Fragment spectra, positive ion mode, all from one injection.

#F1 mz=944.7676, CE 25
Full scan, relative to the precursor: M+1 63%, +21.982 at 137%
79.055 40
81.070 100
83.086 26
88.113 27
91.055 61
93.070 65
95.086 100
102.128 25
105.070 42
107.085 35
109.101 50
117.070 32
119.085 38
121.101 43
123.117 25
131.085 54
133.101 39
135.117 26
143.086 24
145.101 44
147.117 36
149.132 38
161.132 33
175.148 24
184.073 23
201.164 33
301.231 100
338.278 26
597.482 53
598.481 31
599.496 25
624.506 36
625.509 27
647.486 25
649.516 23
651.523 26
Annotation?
Ion formula C61H102NO6+; adduct and structure open. Class: Glycerolipids. Confidence 0.98. It comes off at 899 s.
Assigned peaks: m/z 79.055 C6H7+; m/z 81.070 C6H9+; m/z 83.086 C6H11+; m/z 91.055 C7H7+; m/z 93.070 C7H9+; m/z 95.086 C7H11+; m/z 105.070 C8H9+; m/z 107.085 C8H11+; m/z 109.101 C8H13+; m/z 117.070 C9H9+; m/z 119.085 C9H11+; m/z 121.101 C9H13+; m/z 123.117 C9H15+; m/z 131.085 C10H11+; m/z 133.101 C10H13+; m/z 135.117 C10H15+; m/z 143.086 C11H11+; m/z 145.101 C11H13+; m/z 147.117 C11H15+; m/z 149.132 C11H17+; m/z 175.148 C13H19+; m/z 184.073 C9H12O4+•; m/z 201.164 C15H21+; m/z 625.509 C40H67NO4+•; m/z 651.523 C42H69NO4+•

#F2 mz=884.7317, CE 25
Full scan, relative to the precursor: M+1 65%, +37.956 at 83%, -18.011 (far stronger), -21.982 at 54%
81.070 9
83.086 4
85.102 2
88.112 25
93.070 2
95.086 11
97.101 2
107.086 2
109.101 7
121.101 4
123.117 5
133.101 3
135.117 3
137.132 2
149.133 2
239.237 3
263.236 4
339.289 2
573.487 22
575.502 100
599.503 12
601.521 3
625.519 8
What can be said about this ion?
Ion formula C53H99NNaO7+; adduct and structure open. This ion alone may not settle the call. Confidence 0.92. It comes off at 900 s.
Assigned peaks: m/z 81.070 C6H9+; m/z 88.112 C5H14N+; m/z 95.086 C7H11+; m/z 109.101 C8H13+; m/z 121.101 C9H13+; m/z 123.117 C9H15+; m/z 625.519 C39H70NaO4+

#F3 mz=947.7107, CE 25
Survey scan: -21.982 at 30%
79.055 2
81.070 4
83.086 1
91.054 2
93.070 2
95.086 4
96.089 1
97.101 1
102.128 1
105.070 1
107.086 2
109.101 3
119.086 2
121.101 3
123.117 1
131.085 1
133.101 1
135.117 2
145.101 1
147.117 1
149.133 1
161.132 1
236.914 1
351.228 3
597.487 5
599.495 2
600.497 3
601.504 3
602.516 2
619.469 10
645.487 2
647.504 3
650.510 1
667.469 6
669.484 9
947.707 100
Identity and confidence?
Best ion formula, uncertain: C61H96NaO6+. It comes off at 905 s.
Assigned peaks: m/z 79.055 C6H7+; m/z 81.070 C6H9+; m/z 83.086 C6H11+; m/z 91.054 C7H7+; m/z 93.070 C7H9+; m/z 95.086 C7H11+; m/z 97.101 C7H13+; m/z 105.070 C8H9+; m/z 107.086 C8H11+; m/z 109.101 C8H13+; m/z 119.086 C9H11+; m/z 121.101 C9H13+; m/z 123.117 C9H15+; m/z 131.085 C10H11+; m/z 133.101 C10H13+; m/z 135.117 C10H15+; m/z 145.101 C11H13+; m/z 147.117 C11H15+; m/z 149.133 C11H17+; m/z 161.132 C12H17+; m/z 619.469 C39H64NaO4+; m/z 667.469 C43H64NaO4+; m/z 669.484 C43H66NaO4+; m/z 947.707 C61H96NaO6+ (precursor)

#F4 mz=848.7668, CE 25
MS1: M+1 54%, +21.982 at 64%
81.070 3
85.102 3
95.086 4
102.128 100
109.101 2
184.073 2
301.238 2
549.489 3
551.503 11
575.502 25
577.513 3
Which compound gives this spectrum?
Ion formula C53H102NO6+; adduct and structure open. Class: Glycerolipids. Confidence 0.99. It comes off at 908 s.
Assigned peaks: m/z 95.086 C7H11+; m/z 551.503 C35H67O4+; m/z 575.502 C37H67O4+

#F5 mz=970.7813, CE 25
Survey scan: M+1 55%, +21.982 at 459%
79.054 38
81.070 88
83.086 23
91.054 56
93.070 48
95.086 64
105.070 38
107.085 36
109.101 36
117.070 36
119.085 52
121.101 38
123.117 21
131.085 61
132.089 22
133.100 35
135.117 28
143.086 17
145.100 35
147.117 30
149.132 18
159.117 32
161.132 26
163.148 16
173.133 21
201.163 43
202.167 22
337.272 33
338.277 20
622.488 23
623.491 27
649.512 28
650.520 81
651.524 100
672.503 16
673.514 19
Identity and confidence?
Ion formula C63H104NO6+; adduct and structure open. Class: Glycerolipids. Confidence 0.94. It comes off at 910 s.
Assigned peaks: m/z 79.054 C6H7+; m/z 81.070 C6H9+; m/z 83.086 C6H11+; m/z 91.054 C7H7+; m/z 93.070 C7H9+; m/z 95.086 C7H11+; m/z 105.070 C8H9+; m/z 107.085 C8H11+; m/z 109.101 C8H13+; m/z 117.070 C9H9+; m/z 119.085 C9H11+; m/z 121.101 C9H13+; m/z 123.117 C9H15+; m/z 131.085 C10H11+; m/z 133.100 C10H13+; m/z 135.117 C10H15+; m/z 143.086 C11H11+; m/z 147.117 C11H15+; m/z 149.132 C11H17+; m/z 159.117 C12H15+; m/z 161.132 C12H17+; m/z 163.148 C12H19+; m/z 173.133 C13H17+; m/z 623.491 C40H65NO4+•; m/z 651.524 C42H69NO4+•; m/z 672.503 C44H66NO4+

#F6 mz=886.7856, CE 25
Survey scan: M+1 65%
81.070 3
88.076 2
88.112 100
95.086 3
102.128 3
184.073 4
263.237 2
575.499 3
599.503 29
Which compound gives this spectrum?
Ion formula C56H104NO6+; adduct and structure open. Class: Glycerolipids. Confidence 0.95. It comes off at 915 s.
Assigned peaks: m/z 599.503 C39H67O4+

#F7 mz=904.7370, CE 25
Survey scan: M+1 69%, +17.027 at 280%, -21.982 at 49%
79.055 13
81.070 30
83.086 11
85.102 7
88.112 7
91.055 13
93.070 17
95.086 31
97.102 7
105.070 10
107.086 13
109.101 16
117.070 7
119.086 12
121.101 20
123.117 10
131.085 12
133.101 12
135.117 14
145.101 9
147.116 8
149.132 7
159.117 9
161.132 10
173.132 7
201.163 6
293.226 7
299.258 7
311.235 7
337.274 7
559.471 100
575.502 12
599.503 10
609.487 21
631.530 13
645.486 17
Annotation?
[M+NH4]+ of TG 55:9, C58H94O6 (rule-based lipid annotation). It comes off at 916 s.
Assigned peaks: m/z 79.055 C6H7+; m/z 81.070 C6H9+; m/z 83.086 C6H11+; m/z 85.102 C6H13+; m/z 88.112 C5H14N+; m/z 91.055 C7H7+; m/z 93.070 C7H9+; m/z 95.086 C7H11+; m/z 97.102 C7H13+; m/z 105.070 C8H9+; m/z 107.086 C8H11+; m/z 109.101 C8H13+; m/z 117.070 C9H9+; m/z 119.086 C9H11+; m/z 121.101 C9H13+; m/z 123.117 C9H15+; m/z 131.085 C10H11+; m/z 133.101 C10H13+; m/z 135.117 C10H15+; m/z 145.101 C11H13+; m/z 147.116 C11H15+; m/z 149.132 C11H17+; m/z 159.117 C12H15+; m/z 161.132 C12H17+; m/z 173.132 C13H17+; m/z 201.163 C15H21+; m/z 293.226 C22H29+; m/z 299.258 C18H35O3+; m/z 337.274 C21H37O3+; m/z 559.471 C36H63O4+; m/z 575.502 C37H67O4+; m/z 599.503 C39H67O4+; m/z 609.487 C40H65O4+; m/z 631.530 C40H71O5+; m/z 645.486 C43H65O4+

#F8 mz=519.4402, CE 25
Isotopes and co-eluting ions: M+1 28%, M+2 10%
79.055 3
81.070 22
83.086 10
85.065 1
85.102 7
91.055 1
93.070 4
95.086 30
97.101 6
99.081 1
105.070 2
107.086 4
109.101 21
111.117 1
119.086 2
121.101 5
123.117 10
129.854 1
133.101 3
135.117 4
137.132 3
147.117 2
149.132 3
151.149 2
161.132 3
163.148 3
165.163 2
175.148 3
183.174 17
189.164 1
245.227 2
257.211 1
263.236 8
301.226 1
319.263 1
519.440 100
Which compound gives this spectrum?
Ion formula C33H59O4+; adduct and structure open. Class: Glycerolipids. Confidence 0.94. It comes off at 916 s.
Assigned peaks: m/z 79.055 C6H7+; m/z 81.070 C6H9+; m/z 83.086 C6H11+; m/z 85.102 C6H13+; m/z 91.055 C7H7+; m/z 93.070 C7H9+; m/z 95.086 C7H11+; m/z 97.101 C7H13+; m/z 105.070 C8H9+; m/z 107.086 C8H11+; m/z 109.101 C8H13+; m/z 119.086 C9H11+; m/z 121.101 C9H13+; m/z 123.117 C9H15+; m/z 133.101 C10H13+; m/z 135.117 C10H15+; m/z 137.132 C10H17+; m/z 147.117 C11H15+; m/z 149.132 C11H17+; m/z 151.149 C11H19+; m/z 161.132 C12H17+; m/z 163.148 C12H19+; m/z 175.148 C13H19+; m/z 183.174 C12H23O+; m/z 245.227 C18H29+; m/z 257.211 C15H29O3+; m/z 519.440 C33H59O4+ (precursor)

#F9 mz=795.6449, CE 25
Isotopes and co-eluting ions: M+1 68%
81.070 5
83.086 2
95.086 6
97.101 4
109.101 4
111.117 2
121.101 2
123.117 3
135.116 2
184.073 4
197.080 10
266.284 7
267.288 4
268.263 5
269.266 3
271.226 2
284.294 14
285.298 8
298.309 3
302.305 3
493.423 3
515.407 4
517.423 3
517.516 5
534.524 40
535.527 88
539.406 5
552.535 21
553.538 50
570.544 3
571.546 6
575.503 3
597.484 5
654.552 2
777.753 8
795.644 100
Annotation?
Best ion formula, uncertain: C49H88NaO6+. It comes off at 918 s.
Assigned peaks: m/z 81.070 C6H9+; m/z 95.086 C7H11+; m/z 97.101 C7H13+; m/z 109.101 C8H13+; m/z 197.080 C10H13O4+; m/z 515.407 C31H56NaO4+; m/z 535.527 C39H67+; m/z 539.406 C33H56NaO4+; m/z 553.538 C39H69O+; m/z 597.484 C37H66NaO4+ (C12H22O2 lost); m/z 795.644 C49H88NaO6+ (precursor)

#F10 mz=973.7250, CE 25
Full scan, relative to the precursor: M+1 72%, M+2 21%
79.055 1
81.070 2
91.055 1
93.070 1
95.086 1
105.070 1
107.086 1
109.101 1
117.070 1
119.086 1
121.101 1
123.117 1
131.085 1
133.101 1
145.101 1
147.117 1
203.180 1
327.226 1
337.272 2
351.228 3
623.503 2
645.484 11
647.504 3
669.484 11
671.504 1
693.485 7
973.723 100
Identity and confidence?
Ion C63H98NaO6+, likely [M+Na]+ of C63H98O6; structure open. Class: Glycerolipids. Confidence 0.94. It comes off at 922 s.
Assigned peaks: m/z 79.055 C6H7+; m/z 81.070 C6H9+; m/z 91.055 C7H7+; m/z 93.070 C7H9+; m/z 95.086 C7H11+; m/z 105.070 C8H9+; m/z 107.086 C8H11+; m/z 109.101 C8H13+; m/z 117.070 C9H9+; m/z 119.086 C9H11+; m/z 121.101 C9H13+; m/z 123.117 C9H15+; m/z 131.085 C10H11+; m/z 133.101 C10H13+; m/z 145.101 C11H13+; m/z 147.117 C11H15+; m/z 203.180 C15H23+; m/z 337.272 C19H38NaO3+; m/z 645.484 C41H66NaO4+; m/z 669.484 C43H66NaO4+; m/z 693.485 C45H66NaO4+; m/z 973.723 C63H98NaO6+ (precursor)

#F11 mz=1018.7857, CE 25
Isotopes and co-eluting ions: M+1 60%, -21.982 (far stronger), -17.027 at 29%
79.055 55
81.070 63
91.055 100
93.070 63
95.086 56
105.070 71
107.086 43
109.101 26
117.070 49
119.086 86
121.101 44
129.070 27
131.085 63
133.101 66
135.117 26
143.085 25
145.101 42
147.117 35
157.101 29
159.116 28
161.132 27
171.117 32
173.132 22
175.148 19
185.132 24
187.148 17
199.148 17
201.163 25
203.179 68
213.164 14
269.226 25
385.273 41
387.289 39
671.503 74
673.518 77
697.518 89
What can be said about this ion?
Ion C67H104NO6+, likely [M+NH4]+ of C67H100O6; structure open. Confidence 0.98. It comes off at 923 s.
Assigned peaks: m/z 79.055 C6H7+; m/z 81.070 C6H9+; m/z 91.055 C7H7+; m/z 93.070 C7H9+; m/z 95.086 C7H11+; m/z 105.070 C8H9+; m/z 107.086 C8H11+; m/z 109.101 C8H13+; m/z 117.070 C9H9+; m/z 119.086 C9H11+; m/z 121.101 C9H13+; m/z 129.070 C10H9+; m/z 131.085 C10H11+; m/z 133.101 C10H13+; m/z 135.117 C10H15+; m/z 143.085 C11H11+; m/z 145.101 C11H13+; m/z 147.117 C11H15+; m/z 157.101 C12H13+; m/z 159.116 C12H15+; m/z 161.132 C12H17+; m/z 171.117 C13H15+; m/z 173.132 C13H17+; m/z 175.148 C13H19+; m/z 185.132 C14H17+; m/z 187.148 C14H19+; m/z 199.148 C15H19+; m/z 201.163 C15H21+; m/z 203.179 C15H23+; m/z 213.164 C16H21+; m/z 269.226 C20H29+; m/z 385.273 C25H37O3+; m/z 387.289 C25H39O3+; m/z 671.503 C45H67O4+; m/z 673.518 C45H69O4+; m/z 697.518 C47H69O4+

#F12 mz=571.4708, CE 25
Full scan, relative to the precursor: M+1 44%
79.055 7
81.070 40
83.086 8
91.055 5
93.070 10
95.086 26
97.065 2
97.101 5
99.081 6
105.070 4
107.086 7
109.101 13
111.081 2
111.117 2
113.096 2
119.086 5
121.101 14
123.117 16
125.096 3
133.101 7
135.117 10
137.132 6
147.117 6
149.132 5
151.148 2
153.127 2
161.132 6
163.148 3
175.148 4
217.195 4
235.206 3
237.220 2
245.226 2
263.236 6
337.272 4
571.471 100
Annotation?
Ion formula C37H63O4+; adduct and structure open. Class: Glycerolipids. Confidence 0.93. It comes off at 925 s.
Assigned peaks: m/z 79.055 C6H7+; m/z 81.070 C6H9+; m/z 83.086 C6H11+; m/z 91.055 C7H7+; m/z 93.070 C7H9+; m/z 95.086 C7H11+; m/z 97.065 C6H9O+; m/z 97.101 C7H13+; m/z 99.081 C6H11O+; m/z 105.070 C8H9+; m/z 107.086 C8H11+; m/z 109.101 C8H13+; m/z 111.081 C7H11O+; m/z 111.117 C8H15+; m/z 113.096 C7H13O+; m/z 119.086 C9H11+; m/z 121.101 C9H13+; m/z 123.117 C9H15+; m/z 125.096 C8H13O+; m/z 133.101 C10H13+; m/z 135.117 C10H15+; m/z 137.132 C10H17+; m/z 147.117 C11H15+; m/z 149.132 C11H17+; m/z 151.148 C11H19+; m/z 153.127 C10H17O+; m/z 161.132 C12H17+; m/z 163.148 C12H19+; m/z 175.148 C13H19+; m/z 217.195 C16H25+; m/z 235.206 C16H27O+; m/z 245.226 C18H29+; m/z 571.471 C37H63O4+ (precursor)

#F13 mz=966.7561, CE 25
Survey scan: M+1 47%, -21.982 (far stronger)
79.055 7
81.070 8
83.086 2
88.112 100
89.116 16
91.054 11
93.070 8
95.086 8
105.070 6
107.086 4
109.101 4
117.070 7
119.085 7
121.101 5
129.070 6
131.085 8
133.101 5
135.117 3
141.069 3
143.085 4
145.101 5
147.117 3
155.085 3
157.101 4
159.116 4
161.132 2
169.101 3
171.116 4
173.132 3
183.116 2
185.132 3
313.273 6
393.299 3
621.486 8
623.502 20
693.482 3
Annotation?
Ion formula C63H100NO6+; adduct and structure open. Class: Glycerolipids. Confidence 0.95. It comes off at 929 s.
Assigned peaks: m/z 79.055 C6H7+; m/z 81.070 C6H9+; m/z 91.054 C7H7+; m/z 93.070 C7H9+; m/z 95.086 C7H11+; m/z 105.070 C8H9+; m/z 107.086 C8H11+; m/z 117.070 C9H9+; m/z 119.085 C9H11+; m/z 121.101 C9H13+; m/z 129.070 C10H9+; m/z 131.085 C10H11+; m/z 133.101 C10H13+; m/z 143.085 C11H11+; m/z 145.101 C11H13+; m/z 621.486 C41H65O4+; m/z 623.502 C41H67O4+

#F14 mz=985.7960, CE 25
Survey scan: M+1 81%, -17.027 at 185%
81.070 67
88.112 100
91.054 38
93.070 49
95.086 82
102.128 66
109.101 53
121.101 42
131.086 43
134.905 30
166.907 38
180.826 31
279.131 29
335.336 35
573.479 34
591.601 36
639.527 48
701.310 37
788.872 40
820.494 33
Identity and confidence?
Ion formula C63H105N2O6+; adduct and structure open. This ion alone may not settle the call. Confidence 0.95. It comes off at 933 s.
Assigned peaks: m/z 81.070 C6H9+; m/z 88.112 C5H14N+; m/z 91.054 C7H7+; m/z 93.070 C7H9+; m/z 95.086 C7H11+; m/z 102.128 C6H16N+; m/z 109.101 C8H13+; m/z 121.101 C9H13+; m/z 131.086 C10H11+; m/z 573.479 C39H61N2O+; m/z 639.527 C44H67N2O+

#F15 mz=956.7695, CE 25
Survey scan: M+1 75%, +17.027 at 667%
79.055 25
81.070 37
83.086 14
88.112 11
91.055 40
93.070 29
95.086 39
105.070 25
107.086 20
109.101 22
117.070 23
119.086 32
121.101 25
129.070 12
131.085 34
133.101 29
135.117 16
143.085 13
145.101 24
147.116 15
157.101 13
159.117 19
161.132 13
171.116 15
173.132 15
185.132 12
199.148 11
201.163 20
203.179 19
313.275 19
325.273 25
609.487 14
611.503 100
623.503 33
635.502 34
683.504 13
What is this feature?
Ion formula C62H102NO6+; adduct and structure open. Class: Glycerolipids. Confidence 0.98. It comes off at 935 s.
Assigned peaks: m/z 79.055 C6H7+; m/z 81.070 C6H9+; m/z 83.086 C6H11+; m/z 91.055 C7H7+; m/z 93.070 C7H9+; m/z 95.086 C7H11+; m/z 105.070 C8H9+; m/z 107.086 C8H11+; m/z 109.101 C8H13+; m/z 117.070 C9H9+; m/z 119.086 C9H11+; m/z 121.101 C9H13+; m/z 129.070 C10H9+; m/z 131.085 C10H11+; m/z 133.101 C10H13+; m/z 135.117 C10H15+; m/z 143.085 C11H11+; m/z 145.101 C11H13+; m/z 147.116 C11H15+; m/z 157.101 C12H13+; m/z 159.117 C12H15+; m/z 161.132 C12H17+; m/z 171.116 C13H15+; m/z 173.132 C13H17+; m/z 185.132 C14H17+; m/z 199.148 C15H19+; m/z 201.163 C15H21+; m/z 203.179 C15H23+; m/z 313.275 C19H37O3+; m/z 325.273 C20H37O3+; m/z 609.487 C40H65O4+; m/z 611.503 C40H67O4+; m/z 623.503 C41H67O4+; m/z 635.502 C42H67O4+; m/z 683.504 C46H67O4+

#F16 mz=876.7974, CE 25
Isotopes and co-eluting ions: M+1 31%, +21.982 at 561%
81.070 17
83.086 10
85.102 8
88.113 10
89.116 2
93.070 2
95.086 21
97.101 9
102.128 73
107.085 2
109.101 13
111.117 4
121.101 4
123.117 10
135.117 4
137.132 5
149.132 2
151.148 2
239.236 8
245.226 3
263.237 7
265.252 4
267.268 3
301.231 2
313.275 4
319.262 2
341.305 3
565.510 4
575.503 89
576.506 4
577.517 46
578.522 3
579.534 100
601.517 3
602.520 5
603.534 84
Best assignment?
Ion formula C55H106NO6+; adduct and structure open. Confidence 1.00. It comes off at 941 s.
Assigned peaks: m/z 81.070 C6H9+; m/z 83.086 C6H11+; m/z 85.102 C6H13+; m/z 95.086 C7H11+; m/z 97.101 C7H13+; m/z 109.101 C8H13+; m/z 111.117 C8H15+; m/z 123.117 C9H15+; m/z 135.117 C10H15+; m/z 137.132 C10H17+; m/z 263.237 C18H31O+; m/z 575.503 C37H67O4+; m/z 579.534 C37H71O4+; m/z 603.534 C39H71O4+

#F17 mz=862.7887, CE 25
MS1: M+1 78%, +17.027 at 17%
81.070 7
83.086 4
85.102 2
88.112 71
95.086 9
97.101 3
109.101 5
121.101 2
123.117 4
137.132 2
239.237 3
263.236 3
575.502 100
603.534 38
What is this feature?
Ion formula C54H104NO6+; adduct and structure open. Class: Glycerolipids. Confidence 0.98. It comes off at 943 s.
Assigned peaks: m/z 81.070 C6H9+; m/z 95.086 C7H11+; m/z 109.101 C8H13+; m/z 575.502 C37H67O4+; m/z 603.534 C39H71O4+

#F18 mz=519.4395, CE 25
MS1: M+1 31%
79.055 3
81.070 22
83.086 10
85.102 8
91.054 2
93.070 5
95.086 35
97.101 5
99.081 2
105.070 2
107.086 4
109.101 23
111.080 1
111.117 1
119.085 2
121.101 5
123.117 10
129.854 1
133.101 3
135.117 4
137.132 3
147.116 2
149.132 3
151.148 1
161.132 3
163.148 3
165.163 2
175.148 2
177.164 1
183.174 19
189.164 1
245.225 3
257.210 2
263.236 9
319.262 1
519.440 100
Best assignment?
Ion formula C33H59O4+; adduct and structure open. Class: Glycerolipids. Confidence 0.94. It comes off at 944 s.
Assigned peaks: m/z 79.055 C6H7+; m/z 81.070 C6H9+; m/z 83.086 C6H11+; m/z 85.102 C6H13+; m/z 91.054 C7H7+; m/z 93.070 C7H9+; m/z 95.086 C7H11+; m/z 97.101 C7H13+; m/z 99.081 C6H11O+; m/z 105.070 C8H9+; m/z 107.086 C8H11+; m/z 109.101 C8H13+; m/z 119.085 C9H11+; m/z 121.101 C9H13+; m/z 123.117 C9H15+; m/z 133.101 C10H13+; m/z 135.117 C10H15+; m/z 137.132 C10H17+; m/z 147.116 C11H15+; m/z 149.132 C11H17+; m/z 161.132 C12H17+; m/z 163.148 C12H19+; m/z 165.163 C12H21+; m/z 175.148 C13H19+; m/z 183.174 C12H23O+; m/z 189.164 C14H21+; m/z 263.236 C18H31O+; m/z 519.440 C33H59O4+ (precursor)

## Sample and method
Sample origin: Mus musculus
Acquired on: Thermo Q Exactive Plus Orbitrap
Treatment: 24 h fasting then N-acetylcysteine
Material: liver
Genotype: wild type
Method: positive mode, reversed phase C18
Time: 3 h NAC
Sample: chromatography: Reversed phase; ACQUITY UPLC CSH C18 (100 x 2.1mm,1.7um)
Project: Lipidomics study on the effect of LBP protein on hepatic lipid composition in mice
